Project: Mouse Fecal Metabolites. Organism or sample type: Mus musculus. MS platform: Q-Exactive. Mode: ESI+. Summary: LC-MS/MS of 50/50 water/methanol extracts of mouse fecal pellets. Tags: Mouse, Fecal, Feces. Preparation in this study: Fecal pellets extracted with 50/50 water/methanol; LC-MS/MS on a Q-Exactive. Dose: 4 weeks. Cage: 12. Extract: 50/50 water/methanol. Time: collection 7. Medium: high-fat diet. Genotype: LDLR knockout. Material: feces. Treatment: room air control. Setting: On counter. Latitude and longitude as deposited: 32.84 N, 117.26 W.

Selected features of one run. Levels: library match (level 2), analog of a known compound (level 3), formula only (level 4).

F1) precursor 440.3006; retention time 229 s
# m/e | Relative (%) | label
405.2635 | 20 | C24H37O5+ loss of H2O + NH3
389.2681 | 26 | 
388.2562 | 22 | 
387.2531 | 76 | C24H35O4+ loss of 2 H2O + NH3
371.2575 | 40 | 
370.2457 | 30 | 
369.2423 | 100 | C24H33O3+ loss of H9NO3
353.2469 | 38 | 
352.2345 | 20 | 
351.2318 | 60 | C24H31O2+ loss of H11NO4
333.2210 | 18 | 
315.1584 | 21 | 
272.1274 | 70 | C13H20O6+•
243.1379 | 17 | 
180.1019 | 33 | C10H14NO2+
159.1168 | 18 | C12H15+
107.0855 | 17 | C8H11+
95.0855 | 24 | C7H11+
Assignment: Ion formula C24H42NO6+; adduct and structure open. Class: Steroids and steroid derivatives.

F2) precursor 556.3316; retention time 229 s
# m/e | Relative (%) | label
520.3091 | 49 | C29H46NO5S+ loss of 2 H2O
502.2986 | 51 | C29H44NO4S+ loss of 3 H2O
395.2943 | 48 | C27H39O2+
377.2835 | 57 | C27H37O+
367.2989 | 24 | C26H39O+
349.2884 | 23 | C26H37+
269.1894 | 42 | C19H25O+
253.1947 | 44 | C19H25+
199.1483 | 24 | C15H19+
161.1324 | 29 | C12H17+
159.1167 | 36 | C12H15+
147.1169 | 22 | C11H15+
126.0220 | 100 | C2H8NO3S+
121.1012 | 22 | C9H13+
109.1012 | 24 | C8H13+
97.1012 | 23 | C7H13+
95.0855 | 36 | C7H11+
81.0700 | 26 | C6H9+
Assignment: C29H50NO7S+; most likely C29H49NO7S as [M+H]+. No structure assigned. Class: Steroids and steroid derivatives.

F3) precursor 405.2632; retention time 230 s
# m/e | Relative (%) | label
387.2526 | 40 | C24H35O4+ loss of H2O
371.2572 | 28 | 
370.2455 | 31 | 
369.2421 | 100 | C24H33O3+ loss of 2 H2O
353.2466 | 38 | 
352.2348 | 31 | 
351.2315 | 97 | C24H31O2+ loss of 3 H2O
333.2204 | 31 | C24H29O+ loss of H8O4
324.2396 | 28 | 
323.2361 | 88 | C23H31O+ loss of CH6O4
229.1585 | 42 | C16H21O+
227.1429 | 39 | C16H19O+
213.1637 | 35 | C16H21+
209.1325 | 55 | C16H17+
199.1483 | 23 | C15H19+
145.1012 | 23 | C11H13+
119.0856 | 28 | C9H11+
107.0855 | 23 | C8H11+
Assignment: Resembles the [M+H]+ spectrum of 12-Ketolithocholic acid (CC(CCC(=O)O)C1CCC2C3CCC4CC(O)CCC4(C)C3CC(=O)C12C, m/z 391.2843); the precursor differs by +O -H2. 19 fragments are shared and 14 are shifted. So [M+H]+ of C24H36O5. The scaffold is a hypothesis. Co-elutes with F1, which gives this ion as a fragment: possibly formed in the source.

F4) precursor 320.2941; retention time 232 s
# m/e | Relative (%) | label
320.2943 | 100 | C21H38NO+ precursor
229.2355 | 4 | 
228.2320 | 26 | C14H30NO+ loss of C7H8
212.2371 | 1 | 
92.0575 | 4 | 
91.0542 | 48 | C7H7+
58.0656 | 16 | C3H8N+
Assignment: C21H38NO+; most likely C21H38NO as [M]+. No structure assigned. Class: Benzene and substituted derivatives.
Ranked candidates for C21H38NO [M]+: 48% benzyl-(12-hydroxydodecyl)-dimethylazanium, C[N+](C)(CCCCCCCCCCCCO)Cc1ccccc1; 12% benzyl-(2-hydroxydodecyl)-dimethylazanium, CCCCCCCCCCC(O)C[N+](C)(C)Cc1ccccc1; 10% benzyl-(11-hydroxydodecyl)-dimethylazanium, CC(O)CCCCCCCCCC[N+](C)(C)Cc1ccccc1; 30% none of these

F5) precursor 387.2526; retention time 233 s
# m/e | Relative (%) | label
371.2573 | 35 | 
369.2422 | 75 | C24H33O3+ loss of H2O
353.2469 | 49 | 
352.2351 | 27 | 
351.2316 | 89 | C24H31O2+ loss of 2 H2O
333.2206 | 37 | C24H29O+ loss of 3 H2O
324.2397 | 30 | 
323.2362 | 100 | C23H31O+ loss of CH2O2 + H2O
229.1585 | 37 | C16H21O+
227.1430 | 52 | C16H19O+
213.1637 | 54 | C16H21+
209.1325 | 84 | C16H17+
199.1483 | 40 | C15H19+
159.1167 | 29 | C12H15+
145.1012 | 37 | C11H13+
119.0856 | 29 | C9H11+
107.0855 | 32 | C8H11+
95.0854 | 30 | C7H11+
Assignment: Ion formula C24H35O4+; adduct and structure open. Class: Steroids and steroid derivatives. May be an in-source fragment.

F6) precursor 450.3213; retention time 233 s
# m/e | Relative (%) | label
414.3109 | 59 | 
413.3055 | 85 | 
381.3153 | 74 | 
355.2643 | 65 | C24H35O2+ loss of C2H9NO3
271.2055 | 100 | C19H27O+
253.1954 | 58 | 
179.1433 | 60 | C12H19O+
159.1167 | 77 | C12H15+
145.1015 | 83 | C11H13+
133.1013 | 73 | C10H13+
126.0221 | 75 | 
109.1013 | 79 | C8H13+
107.0855 | 84 | C8H11+
99.0805 | 55 | C6H11O+
97.0649 | 57 | C6H9O+
95.0855 | 87 | C7H11+
93.0700 | 58 | C7H9+
81.0700 | 100 | C6H9+
Assignment: Ion formula C26H44NO5+; adduct and structure open.

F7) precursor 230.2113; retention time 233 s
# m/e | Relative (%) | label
212.2010 | 27 | C13H26NO+ loss of H2O
195.1745 | 54 | C13H23O+ loss of H2O + NH3
178.1672 | 19 | 
177.1638 | 100 | C13H21+ loss of 2 H2O + NH3
139.1118 | 19 | 
135.1170 | 32 | C10H15+ loss of C3H13NO2
125.0962 | 22 | C8H13O+
121.1012 | 48 | C9H13+
111.0805 | 22 | C7H11O+
107.0855 | 26 | C8H11+
97.1012 | 55 | C7H13+
97.0648 | 22 | C6H9O+
95.0855 | 47 | C7H11+
83.0856 | 46 | C6H11+
81.0700 | 36 | C6H9+
69.0701 | 58 | C5H9+
57.0703 | 22 | C4H9+
55.0547 | 25 | C4H7+
Assignment: Ion formula C13H28NO2+; adduct and structure open. Class: Fatty Acyls.

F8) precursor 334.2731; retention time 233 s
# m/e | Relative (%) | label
334.2735 | 100 | C21H36NO2+ precursor
243.2144 | 4 | 
242.2113 | 24 | C14H28NO2+ loss of C7H8
179.0703 | 1 | 
137.0599 | 3 | C8H9O2+
95.0855 | 1 | 
92.0575 | 4 | 
91.0542 | 49 | C7H7+
81.0701 | 1 | 
58.0656 | 17 | C3H8N+
Assignment: C21H36NO2+; most likely C21H36NO2 as [M]+. No structure assigned.
Ranked candidates for C21H36NO2 [M]+: 22% C[N+](C)(CCCCCCCCCCCC(=O)O)Cc1ccccc1 (in silico); 78% none of these

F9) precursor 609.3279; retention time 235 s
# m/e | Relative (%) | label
303.1696 | 3 | 
294.1883 | 5 | 
293.1852 | 28 | C16H25N2O3+
292.1729 | 7 | 
291.1695 | 23 | C16H23N2O3+
275.1747 | 8 | C16H23N2O2+
273.1594 | 7 | C16H21N2O2+
197.0809 | 3 | 
180.1020 | 15 | C10H14NO2+
169.1054 | 6 | 
168.1020 | 57 | C9H14NO2+
167.0898 | 16 | 
166.0863 | 100 | C9H12NO2+
150.0914 | 16 | C9H12NO+
149.0812 | 4 | 
148.0758 | 25 | C9H10NO+
126.0915 | 3 | 
108.0808 | 8 | C7H10N+
Assignment: Ion formula C33H45N4O7+; adduct and structure open. Class: Tetrapyrroles and derivatives.

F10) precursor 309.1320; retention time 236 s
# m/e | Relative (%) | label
291.1222 | 71 | C16H19O5+ loss of H2O
277.1065 | 20 | C15H17O5+ loss of CH4O
263.1271 | 42 | C15H19O4+ loss of CH2O2
259.0963 | 54 | C15H15O4+ loss of CH6O2
249.1118 | 19 | C14H17O4+ loss of C2H4O2
241.0895 | 18 | 
231.1015 | 100 | C14H15O3+ loss of C2H6O3
227.0702 | 24 | C14H11O3+ loss of C2H10O3
217.0859 | 63 | C13H13O3+ loss of C3H8O3
203.1103 | 22 | 
199.0757 | 54 | C13H11O2+
197.0812 | 69 | C10H13O4+
195.1019 | 39 | C11H15O3+
195.0684 | 19 | 
194.0479 | 21 | 
189.0914 | 23 | C12H13O2+
148.0394 | 26 | 
81.0701 | 21 | C6H9+
Assignment: C16H21O6+; most likely C16H20O6 as [M+H]+. No structure assigned. Class: Prenol lipids.
Ranked candidates for C16H20O6 [M+H]+: 30% COC1=C(OC)C(=O)C(CCC2(C)CCC(=O)O2)=C(C)C1=O; 17% COC1=C(OC)C(=O)C(CC=C(C)CCC(=O)O)=C(C)C1=O; 9% COCC12C(=O)C(OC)=CC(=O)C1CC=C(C)C2CC(=O)O; 4% C=CCC1=C(C(C)(C)CC(=O)O)C(=O)C(OC)=C(OC)C1=O; 40% none of these

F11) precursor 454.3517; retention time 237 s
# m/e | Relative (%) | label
303.1701 | 37 | 
180.1021 | 100 | C10H14NO2+
165.0913 | 25 | C10H13O2+
159.1191 | 18 | 
149.0983 | 16 | 
145.1031 | 18 | 
135.1187 | 17 | 
133.1032 | 16 | 
126.0222 | 21 | 
121.1016 | 24 | C9H13+
119.0871 | 17 | 
109.1014 | 31 | C8H13+
107.0869 | 24 | 
95.0856 | 28 | C7H11+
93.0711 | 25 | C7H9+
81.0701 | 29 | C6H9+
72.0817 | 13 | 
69.0708 | 14 | C5H9+
Assignment: Ion formula C26H48NO5+; adduct and structure open.

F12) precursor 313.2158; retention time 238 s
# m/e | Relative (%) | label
313.2155 | 100 | C21H29O2+ precursor
213.1642 | 12 | C16H21+
199.1486 | 24 | C15H19+
185.1328 | 29 | C14H17+
173.1328 | 22 | C13H17+
172.1205 | 11 | 
171.1169 | 80 | C13H15+
159.1169 | 34 | C12H15+
157.1013 | 50 | C12H13+
145.1014 | 37 | C11H13+
133.1014 | 71 | C10H13+
121.1014 | 12 | C9H13+
119.0857 | 71 | C9H11+
109.1012 | 10 | C8H13+
107.0856 | 9 | C8H11+
95.0856 | 20 | C7H11+
85.0649 | 10 | C5H9O+
81.0701 | 16 | C6H9+
Assignment: Best ion formula, uncertain: C21H29O2+.

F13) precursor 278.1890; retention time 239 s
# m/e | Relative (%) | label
278.1898 | 100 | C20H24N+ precursor
234.1357 | 10 | 
233.1324 | 44 | C18H17+ loss of C2H7N
218.1089 | 7 | C17H14+•
205.1016 | 6 | C16H13+ loss of C4H11N
191.0857 | 13 | C15H11+ loss of C5H13N
179.0855 | 3 | C14H11+ loss of C6H13N
178.0803 | 3 | 
155.0856 | 9 | C12H11+
117.0700 | 27 | C9H9+
109.1012 | 3 | 
105.0700 | 31 | C8H9+
95.0856 | 4 | 
91.0542 | 38 | C7H7+ benzyl/tropylium
84.0809 | 9 | C5H10N+
81.0700 | 5 | 
67.0546 | 4 | 
58.0656 | 4 | C3H8N+ dimethyliminium
Assignment: Putatively Amitriptyline (C20H23N, [M+H]+): CN(C)CCC=C1c2ccccc2CCc2ccccc21

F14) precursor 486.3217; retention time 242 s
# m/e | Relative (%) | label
486.3216 | 100 | C29H44NO5+ precursor
469.3167 | 3 | 
468.3112 | 7 | C29H42NO4+ loss of H2O
353.2477 | 6 | C24H33O2+
230.1174 | 4 | C14H16NO2+
211.1480 | 4 | C16H19+
210.1404 | 5 | C16H18+•
183.1171 | 5 | C14H15+
149.0962 | 4 | C10H13O+
145.1014 | 3 | C11H13+
133.1013 | 5 | C10H13+
128.0708 | 11 | C6H10NO2+
119.0856 | 3 | C9H11+
109.1013 | 4 | C8H13+
107.0869 | 3 | 
97.1023 | 3 | C7H13+
95.0855 | 4 | C7H11+
82.0652 | 7 | C5H8N+
Assignment: Ion formula C29H44NO5+; adduct and structure open.

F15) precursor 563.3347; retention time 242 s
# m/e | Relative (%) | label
563.3359 | 100 | C27H51N2O8S+ precursor
439.3251 | 15 | 
438.3215 | 56 | 
431.3159 | 12 | C24H47O4S+
413.3050 | 19 | 
277.2155 | 26 | C18H29O2+
147.1171 | 11 | C11H15+
144.1021 | 32 | C7H14NO2+
135.1170 | 26 | C10H15+
126.0221 | 94 | C2H8NO3S+
121.1013 | 38 | C9H13+
107.0856 | 13 | C8H11+
95.0855 | 17 | C7H11+
93.0700 | 13 | C7H9+
85.0285 | 97 | C4H5O2+
81.0700 | 18 | C6H9+
67.0546 | 12 | C5H7+
60.0812 | 42 | C3H10N+
Assignment: C27H51N2O8S+; most likely C27H50N2O8S as [M+H]+. No structure assigned.
Ranked candidates for C27H50N2O8S [M+H]+: 19% C[N+](C)(C)CC(CC(=O)[O-])OC(=O)CCCCCCCC=CCCCCCCCC(=O)NCCS(=O)(=O)O (in silico); 81% none of these

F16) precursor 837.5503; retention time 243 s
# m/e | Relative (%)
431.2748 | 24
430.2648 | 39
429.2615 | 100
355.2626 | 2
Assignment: No annotation.

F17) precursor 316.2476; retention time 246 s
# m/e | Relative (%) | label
316.2479 | 39 | C17H34NO4+ precursor
299.2361 | 3 | 
257.1743 | 8 | C14H25O4+ loss of C3H9N
155.1431 | 5 | C10H19O+
144.1021 | 2 | C7H14NO2+
95.0855 | 3 | C7H11+
86.0318 | 4 | 
85.0285 | 100 | C4H5O2+
81.0701 | 2 | C6H9+
60.0812 | 11 | C3H10N+
Assignment: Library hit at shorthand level: CAR 10:0 | C17H33NO4 | [M+H]+. The spectrum gives chain length, not branching or attachment site.

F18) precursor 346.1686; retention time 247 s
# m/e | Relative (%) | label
346.1682 | 11 | C16H28NO5S+ precursor
221.1537 | 2 | 
193.1590 | 3 | 
180.1465 | 14 | 
179.1432 | 100 | C12H19O+
126.0221 | 5 | C2H8NO3S+
Assignment: Ion formula C16H28NO5S+; adduct and structure open.

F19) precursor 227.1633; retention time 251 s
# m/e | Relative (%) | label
210.1570 | 18 | 
209.1536 | 100 | C13H21O2+ loss of H2O
191.1431 | 91 | C13H19O+ loss of 2 H2O
175.1482 | 35 | 
173.1325 | 20 | C13H17+ loss of 3 H2O
163.1480 | 28 | C12H19+ loss of CH2O2 + H2O
137.0963 | 31 | C9H13O+ loss of C4H10O2
135.1169 | 41 | C10H15+ loss of C3H8O3
133.1013 | 26 | C10H13+ loss of C3H10O3
111.0806 | 20 | C7H11O+
109.1012 | 57 | C8H13+
107.0868 | 25 | C8H11+
97.1012 | 17 | C7H13+
95.0855 | 61 | C7H11+
93.0709 | 20 | C7H9+
83.0856 | 22 | C6H11+
81.0700 | 34 | C6H9+
57.0339 | 33 | C3H5O+
Assignment: Ion formula C13H23O3+; adduct and structure open.
Ranked candidates: 5% oxacyclotetradecane-2,10-dione, O=C1CCCCCCCC(=O)OCCCC1 as [M+H]+; 4% oxacyclotetradecane-2,12-dione, O=C1CCCCCCCCCC(=O)OCC1 as [M+H]+; 3% Brassylic acid, O=C(O)CCCCCCCCCCCC(=O)O as [M+H-H2O]+; 88% none of these

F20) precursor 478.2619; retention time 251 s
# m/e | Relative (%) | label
478.2618 | 38 | C26H40NO5S+ precursor
460.2513 | 15 | C26H38NO4S+ loss of H2O
354.2503 | 16 | 
353.2470 | 57 | C24H33O2+
336.2395 | 12 | 
335.2361 | 49 | C24H31O+
317.2256 | 14 | C24H29+
217.1585 | 27 | 
211.1481 | 12 | C16H19+
208.0637 | 20 | C7H14NO4S+
199.1482 | 15 | C15H19+
177.1274 | 14 | C12H17O+
175.1118 | 14 | C12H15O+
161.0960 | 12 | C11H13O+
159.1167 | 15 | C12H15+
157.1011 | 14 | C12H13+
126.0220 | 100 | C2H8NO3S+
97.0647 | 13 | 
Assignment: Level 3: related to the [M+H-2H2O]+ ion of taurohyocholic acid, CC(CCC(=O)NCCS(=O)(=O)O)C1CCC2C3C(O)C(O)C4CC(O)CCC4(C)C3CCC12C, with -H2 (-2.0157 Da). 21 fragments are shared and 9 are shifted. Ion formula C26H40NO5S+. The formula is firmer than the structure.

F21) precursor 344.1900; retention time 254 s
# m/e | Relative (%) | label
344.1886 | 39 | C17H30NO4S+ precursor
296.1306 | 26 | C15H22NO3S+ loss of C2H8O
239.1462 | 42 | C14H23OS+
222.1850 | 48 | C14H24NO+
220.1413 | 19 | 
219.1379 | 100 | C14H19O2+
179.1430 | 73 | C12H19O+
161.1324 | 24 | C12H17+
155.1430 | 25 | C10H19O+
149.1327 | 21 | C11H17+
147.1188 | 25 | 
135.1171 | 27 | C10H15+
121.1028 | 21 | 
109.1013 | 21 | C8H13+
107.0856 | 20 | C8H11+
95.0855 | 37 | C7H11+
93.0699 | 18 | C7H9+
81.0700 | 34 | C6H9+
Assignment: Ion formula C17H30NO4S+; adduct and structure open.

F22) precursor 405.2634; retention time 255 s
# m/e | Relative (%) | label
387.2525 | 60 | C24H35O4+ loss of H2O
371.2577 | 67 | 
369.2421 | 57 | C24H33O3+ loss of 2 H2O
353.2470 | 100 | 
351.2315 | 39 | C24H31O2+ loss of 3 H2O
341.2472 | 61 | C23H33O2+ loss of CH2O2 + H2O
335.2361 | 36 | 
159.1167 | 42 | C12H15+
147.1168 | 45 | C11H15+
145.1012 | 49 | C11H13+
135.1169 | 35 | C10H15+
133.1012 | 37 | C10H13+
121.1012 | 33 | C9H13+
107.0855 | 44 | C8H11+
105.0699 | 97 | C8H9+
95.0854 | 44 | C7H11+
93.0698 | 32 | C7H9+
81.0699 | 36 | C6H9+
Assignment: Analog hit: a known compound | COC(=O)CCC(C)C1CCC2C3C(=O)C(O)C4CC(O)CCC4(C)C3CCC12C | [M+H]+ | delta -16.0313 | -CH4. (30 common, 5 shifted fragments) That gives C24H36O5 ([M+H]+). The formula is firmer than the structure.

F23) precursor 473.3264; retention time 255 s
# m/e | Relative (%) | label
473.3260 | 22 | C29H45O5+ precursor
455.3151 | 56 | C29H43O4+ loss of H2O
437.3037 | 23 | C29H41O3+ loss of 2 H2O
397.2738 | 52 | 
217.1584 | 22 | C15H21O+
199.1483 | 38 | C15H19+
187.1481 | 22 | C14H19+
175.1480 | 25 | C13H19+
173.1325 | 46 | C13H17+
161.1323 | 54 | C12H17+
159.1167 | 69 | C12H15+
145.1013 | 24 | C11H13+
133.1013 | 32 | C10H13+
121.1012 | 27 | C9H13+
119.0856 | 35 | C9H11+
107.0856 | 25 | C8H11+
97.0648 | 100 | C6H9O+
95.0855 | 32 | C7H11+
Assignment: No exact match. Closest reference: Asiatic Acid, CC1CCC2(C(=O)O)CCC3(C)C(=CCC4C5(C)CC(O)C(O)C(C)(CO)C5CCC43C)C2C1C ([M+H-H2O]+ 471.3469), shifted by +1.9793 (+O -CH2). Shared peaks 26, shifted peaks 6. That gives C29H45O5+. Treat the relationship as a lead only.

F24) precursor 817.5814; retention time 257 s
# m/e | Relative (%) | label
374.2768 | 32 | 
373.2733 | 94 | C24H37O3+
356.2661 | 31 | 
355.2628 | 100 | C24H35O2+
337.2517 | 14 | C24H33O+
319.2412 | 7 | C24H31+
247.1687 | 10 | C16H23O2+
213.1637 | 9 | C16H21+
199.1482 | 6 | C15H19+
173.1324 | 6 | C13H17+
161.1323 | 13 | C12H17+
159.1167 | 20 | C12H15+
147.1168 | 12 | C11H15+
145.1012 | 8 | C11H13+
135.1169 | 6 | C10H15+
133.1012 | 8 | C10H13+
121.1012 | 6 | C9H13+
107.0854 | 7 | C8H11+
Assignment: Ion formula C48H81O10+; adduct and structure open. Class: Steroids and steroid derivatives.
Ranked candidates for C24H40O5 [2M+H]+: 30% cholic acid, CC(CCC(=O)O)C1CCC2C3C(O)CC4CC(O)CCC4(C)C3CC(O)C12C; 70% none of these

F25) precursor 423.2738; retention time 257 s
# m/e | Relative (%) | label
423.2739 | 11 | C24H39O6+ precursor
406.2668 | 31 | 
405.2634 | 100 | C24H37O5+ loss of H2O
369.2422 | 10 | C24H33O3+ loss of 3 H2O
351.2314 | 17 | C24H31O2+ loss of H8O4
341.2471 | 28 | C23H33O2+ loss of CH6O4
323.2360 | 13 | C23H31O+
159.1167 | 11 | C12H15+
147.1168 | 13 | C11H15+
145.1012 | 15 | C11H13+
135.1169 | 12 | C10H15+
133.1013 | 10 | C10H13+
121.1012 | 10 | C9H13+
107.0855 | 13 | C8H11+
105.0699 | 10 | C8H9+
95.0854 | 24 | C7H11+
93.0698 | 22 | C7H9+
81.0699 | 12 | C6H9+
Assignment: C24H39O6+; most likely C24H38O6 as [M+H]+. No structure assigned.

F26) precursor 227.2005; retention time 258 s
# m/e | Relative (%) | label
227.2038 | 38 | 
211.1516 | 17 | 
191.1797 | 34 | C14H23+ loss of 2 H2O
135.1170 | 73 | 
123.1168 | 91 | C9H15+
121.1013 | 47 | C9H13+
109.1012 | 86 | C8H13+
107.0855 | 46 | C8H11+
99.0815 | 21 | C6H11O+
97.1022 | 18 | C7H13+
95.0855 | 100 | C7H11+
93.0699 | 39 | C7H9+
85.0649 | 46 | C5H9O+
83.0864 | 31 | C6H11+
81.0700 | 95 | C6H9+
71.0493 | 32 | C4H7O+
69.0701 | 50 | C5H9+
67.0545 | 29 | C5H7+
Assignment: C14H27O2+; most likely C14H26O2 as [M+H]+. No structure assigned.
Ranked candidates for C14H26O2 [M+H]+: 6% oxacyclopentadecan-8-one, O=C1CCCCCCCOCCCCCC1; 5% 14-hydroxytetradec-9-en-2-one, CC(=O)CCCCCCC=CCCCCO; 4% tetradeca-5,9-diene-1,14-diol, OCCCCC=CCCC=CCCCCO; 85% none of these

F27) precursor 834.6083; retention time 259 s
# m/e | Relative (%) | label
426.3210 | 6 | C24H44NO5+
391.2834 | 5 | C24H39O4+
374.2765 | 29 | 
373.2732 | 100 | C24H37O3+
356.2660 | 14 | 
355.2626 | 49 | C24H35O2+
337.2516 | 4 | C24H33O+
261.1840 | 4 | C17H25O2+
247.1684 | 6 | C16H23O2+
245.1530 | 4 | 
231.1738 | 4 | C16H23O+
213.1636 | 4 | C16H21+
207.1378 | 3 | 
161.1322 | 5 | C12H17+
159.1165 | 5 | C12H15+
147.1167 | 5 | C11H15+
145.1011 | 3 | 
107.0854 | 3 | 
Assignment: Ion formula C48H84NO10+; adduct and structure open.

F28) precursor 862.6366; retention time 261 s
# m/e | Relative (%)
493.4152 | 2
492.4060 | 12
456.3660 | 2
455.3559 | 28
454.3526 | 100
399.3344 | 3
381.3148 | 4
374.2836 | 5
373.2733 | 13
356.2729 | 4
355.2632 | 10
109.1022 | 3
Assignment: No annotation.

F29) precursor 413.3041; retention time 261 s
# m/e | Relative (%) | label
413.3052 | 100 | C27H41O3+ precursor
396.2975 | 23 | 
395.2942 | 70 | C27H39O2+ loss of H2O
229.1588 | 17 | C16H21O+
161.1325 | 25 | C12H17+
159.1190 | 33 | 
147.1169 | 23 | C11H15+
145.1014 | 24 | C11H13+
133.1014 | 27 | C10H13+
121.1013 | 23 | C9H13+
119.0856 | 22 | C9H11+
109.1012 | 29 | C8H13+
107.0855 | 25 | C8H11+
97.1022 | 29 | C7H13+
95.0854 | 32 | C7H11+
93.0698 | 16 | C7H9+
85.0284 | 42 | C4H5O2+
81.0700 | 30 | C6H9+
Assignment: Ion formula C27H41O3+; adduct and structure open. Class: Steroids and steroid derivatives.
